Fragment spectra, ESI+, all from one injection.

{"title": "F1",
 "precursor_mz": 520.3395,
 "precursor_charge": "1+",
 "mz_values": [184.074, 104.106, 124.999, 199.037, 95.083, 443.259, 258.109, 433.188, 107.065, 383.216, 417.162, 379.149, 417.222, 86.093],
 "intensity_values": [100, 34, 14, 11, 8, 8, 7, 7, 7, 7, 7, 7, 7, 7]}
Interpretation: LPC 18:2, C26H50NO7P, [M+H]+; lysophosphatidylcholine by its class-specific fragments. Elutes at 6.2 min.
Assigned peaks: 104.106 = C5H14NO+; 124.999 = C2H6O4P+; 184.074 = C5H15NO4P+; 199.037 = C5H12O6P+; 258.109 = C8H21NO6P+; 383.216 = C17H36O7P+; 443.259 = C23H40O6P+ (C3H11NO lost)

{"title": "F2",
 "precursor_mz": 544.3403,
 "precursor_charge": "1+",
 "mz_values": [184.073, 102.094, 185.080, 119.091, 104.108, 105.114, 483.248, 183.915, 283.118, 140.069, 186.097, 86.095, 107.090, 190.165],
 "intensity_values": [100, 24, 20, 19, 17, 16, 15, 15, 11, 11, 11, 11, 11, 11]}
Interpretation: lysophosphatidylcholine; LPC 20:4; C28H50NO7P; [M+H]+. The chain is known only by its carbons and double bonds. Elutes at 6.2 min.
Assigned peaks: 86.095 = C5H12N+; 104.108 = C5H14NO+; 184.073 = C5H15NO4P+; 185.080 = C9H13O4+

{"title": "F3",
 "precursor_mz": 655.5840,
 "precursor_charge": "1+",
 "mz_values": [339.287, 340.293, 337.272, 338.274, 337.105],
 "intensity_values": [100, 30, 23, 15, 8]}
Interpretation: Ion formula C38H80NaO6+; adduct and structure open. Elutes at 8.1 min.

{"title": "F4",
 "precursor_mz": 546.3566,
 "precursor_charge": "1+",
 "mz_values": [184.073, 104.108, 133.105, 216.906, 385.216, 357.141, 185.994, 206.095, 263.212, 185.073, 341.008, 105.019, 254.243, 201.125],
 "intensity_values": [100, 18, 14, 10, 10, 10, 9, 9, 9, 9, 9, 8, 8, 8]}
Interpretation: [M+H]+ of LPC 20:3, C28H52NO7P (rule-based lipid annotation). Double-bond position and branching are not determined. Elutes at 6.4 min.
Assigned peaks: 104.108 = C5H14NO+; 105.019 = C3H5O4+; 184.073 = C5H15NO4P+; 185.994 = C6H5NO4P+; 206.095 = C8H17NO3P+; 385.216 = C20H34O5P+

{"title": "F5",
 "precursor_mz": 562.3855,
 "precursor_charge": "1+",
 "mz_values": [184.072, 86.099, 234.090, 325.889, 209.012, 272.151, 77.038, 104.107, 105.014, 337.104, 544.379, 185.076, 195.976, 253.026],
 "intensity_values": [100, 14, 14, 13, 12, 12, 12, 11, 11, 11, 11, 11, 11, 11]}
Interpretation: Fragments are those of a lysophosphatidylcholine. Mass fits LPC 21:2, C29H56NO7P, as [M+H]+. The chain is known only by its carbons and double bonds. Elutes at 5.1 min.
Assigned peaks: 77.038 = C6H5+; 104.107 = C5H14NO+; 184.072 = C5H15NO4P+; 544.379 = C29H55NO6P+ (H2O lost)

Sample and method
Organism or sample type: Porites
Acquired on: maXis
Study design: Coral (Porites) samples were collected to allow 3D visualization of the coral metabolome.
Sample metadata: material: coral tissue
Title: 3D Coral Metabolomics
